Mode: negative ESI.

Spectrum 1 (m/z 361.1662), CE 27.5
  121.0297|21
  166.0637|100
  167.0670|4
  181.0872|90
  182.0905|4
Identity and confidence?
Likely formula C20H26O6 ([M-H]-, ion C20H25O6-). Estimated probability 0.95.
Ranked candidates for C20H26O6 [M-H]-: Ligraminol E, COc1cc(CC(CO)Oc2ccc(CCCO)cc2OC)ccc1O: 24%; none of these: 76%
Annotated peaks: 121.0297 = C7H5O2-; 166.0637 = C9H10O3-•; 181.0872 = C10H13O3- (C10H12O3 lost)

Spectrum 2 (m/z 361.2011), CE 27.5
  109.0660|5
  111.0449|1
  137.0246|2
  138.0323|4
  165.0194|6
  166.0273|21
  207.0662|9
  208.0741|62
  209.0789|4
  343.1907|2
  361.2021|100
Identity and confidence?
Ion formula C21H29O5-; adduct and structure open. Estimated probability 1.00.
Annotated peaks: 109.0660 = C7H9O-; 165.0194 = C8H5O4- (C13H24O lost); 166.0273 = C8H6O4-•; 207.0662 = C11H11O4- (C10H18O lost); 208.0741 = C11H12O4-•; 361.2021 = precursor

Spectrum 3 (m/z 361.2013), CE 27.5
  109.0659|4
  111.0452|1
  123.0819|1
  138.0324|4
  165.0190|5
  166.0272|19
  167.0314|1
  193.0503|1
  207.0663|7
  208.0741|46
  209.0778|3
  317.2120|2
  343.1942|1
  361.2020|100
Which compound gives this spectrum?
Ion formula C21H29O5-; adduct and structure open. Estimated probability 1.00.
Annotated peaks: 109.0659 = C7H9O-; 165.0190 = C8H5O4- (C13H24O lost); 166.0272 = C8H6O4-•; 207.0663 = C11H11O4- (C10H18O lost); 208.0741 = C11H12O4-•; 317.2120 = C20H29O3- (CO2 lost); 361.2020 = precursor

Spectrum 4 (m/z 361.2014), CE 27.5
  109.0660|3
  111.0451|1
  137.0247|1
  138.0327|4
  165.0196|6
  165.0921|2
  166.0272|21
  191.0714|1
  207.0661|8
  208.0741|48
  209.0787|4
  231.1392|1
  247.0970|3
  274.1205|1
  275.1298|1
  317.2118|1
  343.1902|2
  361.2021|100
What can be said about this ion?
Ion formula C21H29O5-; adduct and structure open. Estimated probability 1.00.
Annotated peaks: 109.0660 = C7H9O-; 165.0196 = C8H5O4- (C13H24O lost); 165.0921 = C10H13O2- (C11H16O3 lost); 166.0272 = C8H6O4-•; 207.0661 = C11H11O4- (C10H18O lost); 208.0741 = C11H12O4-•; 247.0970 = C14H15O4- (C7H14O lost); 361.2021 = precursor

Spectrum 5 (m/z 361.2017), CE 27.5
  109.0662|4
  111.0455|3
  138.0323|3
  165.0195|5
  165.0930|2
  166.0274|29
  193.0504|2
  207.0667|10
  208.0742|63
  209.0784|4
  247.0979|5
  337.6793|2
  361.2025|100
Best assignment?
Ion formula C21H29O5-; adduct and structure open. Estimated probability 1.00.
Annotated peaks: 109.0662 = C7H9O-; 111.0455 = C6H7O2-; 165.0195 = C8H5O4- (C13H24O lost); 166.0274 = C8H6O4-•; 207.0667 = C11H11O4- (C10H18O lost); 208.0742 = C11H12O4-•; 247.0979 = C14H15O4- (C7H14O lost); 361.2025 = precursor

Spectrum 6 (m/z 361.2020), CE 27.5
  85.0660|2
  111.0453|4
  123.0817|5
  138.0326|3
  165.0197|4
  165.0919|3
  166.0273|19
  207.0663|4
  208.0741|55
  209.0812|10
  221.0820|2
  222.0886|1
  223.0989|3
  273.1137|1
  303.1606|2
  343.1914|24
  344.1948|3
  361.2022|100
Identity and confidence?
Ion formula C21H29O5-; adduct and structure open. Estimated probability 1.00.
Annotated peaks: 85.0660 = C5H9O-; 111.0453 = C6H7O2-; 123.0817 = C8H11O-; 165.0197 = C8H5O4- (C13H24O lost); 165.0919 = C10H13O2- (C11H16O3 lost); 166.0273 = C8H6O4-•; 207.0663 = C11H11O4- (C10H18O lost); 208.0741 = C11H12O4-•; 221.0820 = C12H13O4- (C9H16O lost); 343.1914 = C21H27O4- (H2O lost); 361.2022 = precursor

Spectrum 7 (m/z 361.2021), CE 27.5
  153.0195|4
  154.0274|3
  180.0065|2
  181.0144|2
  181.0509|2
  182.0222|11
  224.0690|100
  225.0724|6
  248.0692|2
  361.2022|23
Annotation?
Ion formula C21H29O5-; adduct and structure open. Estimated probability 1.00.
Annotated peaks: 182.0222 = C8H6O5-•; 224.0690 = C11H12O5-•; 361.2022 = precursor

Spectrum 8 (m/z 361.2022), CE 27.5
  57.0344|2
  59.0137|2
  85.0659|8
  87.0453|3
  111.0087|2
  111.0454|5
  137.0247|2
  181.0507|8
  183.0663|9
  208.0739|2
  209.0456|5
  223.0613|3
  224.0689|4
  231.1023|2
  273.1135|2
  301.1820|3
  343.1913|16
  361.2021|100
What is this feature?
Ion formula C21H29O5-; adduct and structure open. Estimated probability 1.00.
Annotated peaks: 57.0344 = C3H5O-; 59.0137 = C2H3O2-; 85.0659 = C5H9O-; 87.0453 = C4H7O2-; 111.0087 = C5H3O3-; 111.0454 = C6H7O2-; 137.0247 = C7H5O3-; 181.0507 = C9H9O4- (C12H20O lost); 183.0663 = C9H11O4- (C12H18O lost); 208.0739 = C11H12O4-•; 209.0456 = C10H9O5- (C11H20 lost); 223.0613 = C11H11O5- (C10H18 lost); 224.0689 = C11H12O5-•; 231.1023 = C14H15O3- (C7H14O2 lost); 273.1135 = C16H17O4- (C5H12O lost); 301.1820 = C19H25O3- (C2H4O2 lost); 343.1913 = C21H27O4- (H2O lost); 361.2021 = precursor

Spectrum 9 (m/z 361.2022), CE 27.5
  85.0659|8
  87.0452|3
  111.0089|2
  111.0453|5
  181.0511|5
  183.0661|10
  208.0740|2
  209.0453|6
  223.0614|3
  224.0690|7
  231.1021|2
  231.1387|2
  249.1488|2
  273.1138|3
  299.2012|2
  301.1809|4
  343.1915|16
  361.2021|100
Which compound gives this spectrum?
Ion formula C21H29O5-; adduct and structure open. Estimated probability 1.00.
Annotated peaks: 85.0659 = C5H9O-; 87.0452 = C4H7O2-; 111.0089 = C5H3O3-; 111.0453 = C6H7O2-; 181.0511 = C9H9O4- (C12H20O lost); 183.0661 = C9H11O4- (C12H18O lost); 208.0740 = C11H12O4-•; 209.0453 = C10H9O5- (C11H20 lost); 223.0614 = C11H11O5- (C10H18 lost); 224.0690 = C11H12O5-•; 231.1021 = C14H15O3- (C7H14O2 lost); 231.1387 = C15H19O2- (C6H10O3 lost); 273.1138 = C16H17O4- (C5H12O lost); 299.2012 = C20H27O2- (CH2O3 lost); 301.1809 = C19H25O3- (C2H4O2 lost); 343.1915 = C21H27O4- (H2O lost); 361.2021 = precursor

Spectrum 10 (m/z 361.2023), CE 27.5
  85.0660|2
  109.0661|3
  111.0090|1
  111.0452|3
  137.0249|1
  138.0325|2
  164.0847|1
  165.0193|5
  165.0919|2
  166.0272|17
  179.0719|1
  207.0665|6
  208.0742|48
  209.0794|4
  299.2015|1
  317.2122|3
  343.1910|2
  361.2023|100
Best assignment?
Ion formula C21H29O5-; adduct and structure open. Estimated probability 1.00.
Annotated peaks: 109.0661 = C7H9O-; 111.0452 = C6H7O2-; 165.0193 = C8H5O4- (C13H24O lost); 166.0272 = C8H6O4-•; 207.0665 = C11H11O4- (C10H18O lost); 208.0742 = C11H12O4-•; 317.2122 = C20H29O3- (CO2 lost); 343.1910 = C21H27O4- (H2O lost); 361.2023 = precursor

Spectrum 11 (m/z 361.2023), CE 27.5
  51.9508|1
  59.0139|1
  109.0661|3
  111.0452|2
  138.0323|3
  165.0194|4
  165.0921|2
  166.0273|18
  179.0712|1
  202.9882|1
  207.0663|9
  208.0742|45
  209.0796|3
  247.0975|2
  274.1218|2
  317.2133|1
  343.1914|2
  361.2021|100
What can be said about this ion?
Ion formula C21H29O5-; adduct and structure open. Estimated probability 1.00.
Annotated peaks: 109.0661 = C7H9O-; 111.0452 = C6H7O2-; 165.0194 = C8H5O4- (C13H24O lost); 165.0921 = C10H13O2- (C11H16O3 lost); 166.0273 = C8H6O4-•; 207.0663 = C11H11O4- (C10H18O lost); 208.0742 = C11H12O4-•; 247.0975 = C14H15O4- (C7H14O lost); 343.1914 = C21H27O4- (H2O lost); 361.2021 = precursor

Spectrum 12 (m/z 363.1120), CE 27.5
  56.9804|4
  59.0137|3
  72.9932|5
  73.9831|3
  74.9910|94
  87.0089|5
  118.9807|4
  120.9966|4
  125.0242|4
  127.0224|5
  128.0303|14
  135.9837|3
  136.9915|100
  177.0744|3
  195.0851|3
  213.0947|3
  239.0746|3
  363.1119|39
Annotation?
Tentative composition C15H23O8S-. Estimated probability 0.51.
Annotated peaks: 56.9804 = C2HS-; 72.9932 = C2HO3-; 74.9910 = C2H3OS-; 87.0089 = C3H3O3-; 125.0242 = C6H5O3-; 127.0224 = C6H7OS-; 136.9915 = C3H5O4S-; 363.1119 = precursor

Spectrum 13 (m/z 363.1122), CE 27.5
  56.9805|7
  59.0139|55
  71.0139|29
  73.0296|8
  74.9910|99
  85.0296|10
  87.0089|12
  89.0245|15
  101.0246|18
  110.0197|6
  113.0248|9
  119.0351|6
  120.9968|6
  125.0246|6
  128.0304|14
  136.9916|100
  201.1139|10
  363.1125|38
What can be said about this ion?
Tentative composition C15H23O8S-. Estimated probability 0.51.
Annotated peaks: 56.9805 = C2HS-; 59.0139 = C2H3O2-; 71.0139 = C3H3O2-; 73.0296 = C3H5O2-; 74.9910 = C2H3OS-; 85.0296 = C4H5O2-; 87.0089 = C3H3O3-; 89.0245 = C3H5O3-; 101.0246 = C4H5O3-; 113.0248 = C5H5O3-; 119.0351 = C4H7O4-; 120.9968 = C3H5O3S-; 125.0246 = C6H5O3-; 136.9916 = C3H5O4S-; 201.1139 = C10H17O4- (C5H6O4S lost); 363.1125 = precursor

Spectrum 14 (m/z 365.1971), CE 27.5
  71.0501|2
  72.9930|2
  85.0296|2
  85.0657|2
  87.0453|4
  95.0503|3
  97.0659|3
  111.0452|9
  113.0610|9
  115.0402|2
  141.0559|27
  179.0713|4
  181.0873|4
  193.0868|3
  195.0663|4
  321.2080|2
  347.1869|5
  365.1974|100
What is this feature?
Likely formula C20H30O6 ([M-H]-, ion C20H29O6-). Estimated probability 0.97.
Annotated peaks: 71.0501 = C4H7O-; 72.9930 = C2HO3-; 85.0296 = C4H5O2-; 85.0657 = C5H9O-; 87.0453 = C4H7O2-; 95.0503 = C6H7O-; 97.0659 = C6H9O-; 111.0452 = C6H7O2-; 113.0610 = C6H9O2-; 115.0402 = C5H7O3-; 141.0559 = C7H9O3-; 179.0713 = C10H11O3- (C10H18O3 lost); 181.0873 = C10H13O3- (C10H16O3 lost); 193.0868 = C11H13O3- (C9H16O3 lost); 195.0663 = C10H11O4- (C10H18O2 lost); 321.2080 = C19H29O4- (CO2 lost); 347.1869 = C20H27O5- (H2O lost); 365.1974 = precursor

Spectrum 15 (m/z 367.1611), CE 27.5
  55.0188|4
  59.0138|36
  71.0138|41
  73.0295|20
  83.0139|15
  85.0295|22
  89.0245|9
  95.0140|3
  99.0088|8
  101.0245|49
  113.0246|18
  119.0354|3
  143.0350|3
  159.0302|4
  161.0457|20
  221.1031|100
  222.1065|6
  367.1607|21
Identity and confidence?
Ion formula C15H27O10-; adduct and structure open. Class: Organooxygen compounds. Estimated probability 1.00.
Annotated peaks: 55.0188 = C3H3O-; 59.0138 = C2H3O2-; 71.0138 = C3H3O2-; 73.0295 = C3H5O2-; 83.0139 = C4H3O2-; 85.0295 = C4H5O2-; 89.0245 = C3H5O3-; 99.0088 = C4H3O3-; 101.0245 = C4H5O3-; 113.0246 = C5H5O3-; 161.0457 = C6H9O5-; 221.1031 = C9H17O6- (C6H10O4 lost); 367.1607 = precursor

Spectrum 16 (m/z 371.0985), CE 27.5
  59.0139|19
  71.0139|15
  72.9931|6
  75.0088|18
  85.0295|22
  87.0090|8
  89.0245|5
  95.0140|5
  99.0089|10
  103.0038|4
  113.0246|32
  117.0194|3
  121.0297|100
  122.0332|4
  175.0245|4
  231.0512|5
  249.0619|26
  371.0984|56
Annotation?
C16H20O10, seen as [M-H]-. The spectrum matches 6-(3-benzoyloxy-2-hydroxypropoxy)-3,4,5-trihydroxyoxane-2-carboxylic acid, O=C(OCC(O)COC1OC(C(=O)O)C(O)C(O)C1O)c1ccccc1 (MSI level 2). Isomers are not excluded.
Annotated peaks: 59.0139 = C2H3O2-; 71.0139 = C3H3O2-; 72.9931 = C2HO3-; 75.0088 = C2H3O3-; 85.0295 = C4H5O2-; 87.0090 = C3H3O3-; 89.0245 = C3H5O3-; 95.0140 = C5H3O2-; 99.0089 = C4H3O3-; 103.0038 = C3H3O4-; 113.0246 = C5H5O3-; 117.0194 = C4H5O4-; 121.0297 = C7H5O2-; 175.0245 = C6H7O6- (C10H12O4 lost); 231.0512 = C9H11O7- (C7H8O3 lost); 249.0619 = C9H13O8- (C7H6O2 lost); 371.0984 = precursor

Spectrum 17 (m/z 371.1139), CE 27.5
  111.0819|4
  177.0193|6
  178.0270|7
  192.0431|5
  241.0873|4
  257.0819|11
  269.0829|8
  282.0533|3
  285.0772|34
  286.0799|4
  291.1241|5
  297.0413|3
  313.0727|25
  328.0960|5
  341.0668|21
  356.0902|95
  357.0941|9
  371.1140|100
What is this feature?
Ion formula C20H19O7-; adduct and structure open. Estimated probability 0.99.
Annotated peaks: 111.0819 = C7H11O-; 177.0193 = C9H5O4- (C11H14O3 lost); 241.0873 = C15H13O3- (C5H6O4 lost); 257.0819 = C15H13O4- (C5H6O3 lost); 269.0829 = C16H13O4- (C4H6O3 lost); 285.0772 = C16H13O5- (C4H6O2 lost); 313.0727 = C17H13O6- (C3H6O lost); 341.0668 = C18H13O7- (C2H6 lost); 356.0902 = C19H16O7-•; 371.1140 = precursor

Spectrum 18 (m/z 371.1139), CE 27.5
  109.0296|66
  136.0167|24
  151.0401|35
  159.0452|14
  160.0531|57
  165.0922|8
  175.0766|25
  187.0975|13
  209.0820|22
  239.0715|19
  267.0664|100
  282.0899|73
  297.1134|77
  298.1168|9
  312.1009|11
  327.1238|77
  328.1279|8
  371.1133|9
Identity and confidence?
Ion formula C20H19O7-; adduct and structure open. Estimated probability 1.00.
Annotated peaks: 109.0296 = C6H5O2-; 136.0167 = C7H4O3-•; 151.0401 = C8H7O3-; 159.0452 = C10H7O2-; 160.0531 = C10H8O2-•; 165.0922 = C10H13O2-; 175.0766 = C11H11O2- (C9H8O5 lost); 209.0820 = C11H13O4- (C9H6O3 lost); 239.0715 = C15H11O3- (C5H8O4 lost); 267.0664 = C16H11O4- (C4H8O3 lost); 282.0899 = C17H14O4-•; 297.1134 = C18H17O4- (C2H2O3 lost); 312.1009 = C18H16O5-•; 327.1238 = C19H19O5- (CO2 lost); 371.1133 = precursor

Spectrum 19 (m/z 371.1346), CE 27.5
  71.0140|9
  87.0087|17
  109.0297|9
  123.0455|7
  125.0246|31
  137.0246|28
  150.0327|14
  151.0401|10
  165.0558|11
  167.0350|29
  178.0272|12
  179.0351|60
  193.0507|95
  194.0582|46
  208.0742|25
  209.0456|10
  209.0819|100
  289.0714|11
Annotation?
Likely formula C17H24O9 ([M-H]-, ion C17H23O9-). Class: Organooxygen compounds. Estimated probability 1.00.
Annotated peaks: 71.0140 = C3H3O2-; 87.0087 = C3H3O3-; 109.0297 = C6H5O2-; 123.0455 = C7H7O2-; 125.0246 = C6H5O3-; 137.0246 = C7H5O3-; 150.0327 = C8H6O3-•; 151.0401 = C8H7O3-; 165.0558 = C9H9O3-; 167.0350 = C8H7O4-; 178.0272 = C9H6O4-•; 179.0351 = C9H7O4- (C8H16O5 lost); 193.0507 = C10H9O4- (C7H14O5 lost); 194.0582 = C10H10O4-•; 208.0742 = C11H12O4-•; 209.0456 = C10H9O5- (C7H14O4 lost); 209.0819 = C11H13O4- (C6H10O5 lost); 289.0714 = C15H13O6- (C2H10O3 lost)

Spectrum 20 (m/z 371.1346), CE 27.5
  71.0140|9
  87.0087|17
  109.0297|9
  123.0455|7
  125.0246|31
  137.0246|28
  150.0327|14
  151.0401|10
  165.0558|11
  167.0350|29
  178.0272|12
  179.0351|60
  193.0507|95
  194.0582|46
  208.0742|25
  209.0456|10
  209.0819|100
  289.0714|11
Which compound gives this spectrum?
Likely formula C17H24O9 ([M-H]-, ion C17H23O9-). Class: Organooxygen compounds. Estimated probability 1.00.
Annotated peaks: 71.0140 = C3H3O2-; 87.0087 = C3H3O3-; 109.0297 = C6H5O2-; 123.0455 = C7H7O2-; 125.0246 = C6H5O3-; 137.0246 = C7H5O3-; 150.0327 = C8H6O3-•; 151.0401 = C8H7O3-; 165.0558 = C9H9O3-; 167.0350 = C8H7O4-; 178.0272 = C9H6O4-•; 179.0351 = C9H7O4- (C8H16O5 lost); 193.0507 = C10H9O4- (C7H14O5 lost); 194.0582 = C10H10O4-•; 208.0742 = C11H12O4-•; 209.0456 = C10H9O5- (C7H14O4 lost); 209.0819 = C11H13O4- (C6H10O5 lost); 289.0714 = C15H13O6- (C2H10O3 lost)

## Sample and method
Species named by the depositors: Callistemon rigidus
Instrument: Q Exactive
Data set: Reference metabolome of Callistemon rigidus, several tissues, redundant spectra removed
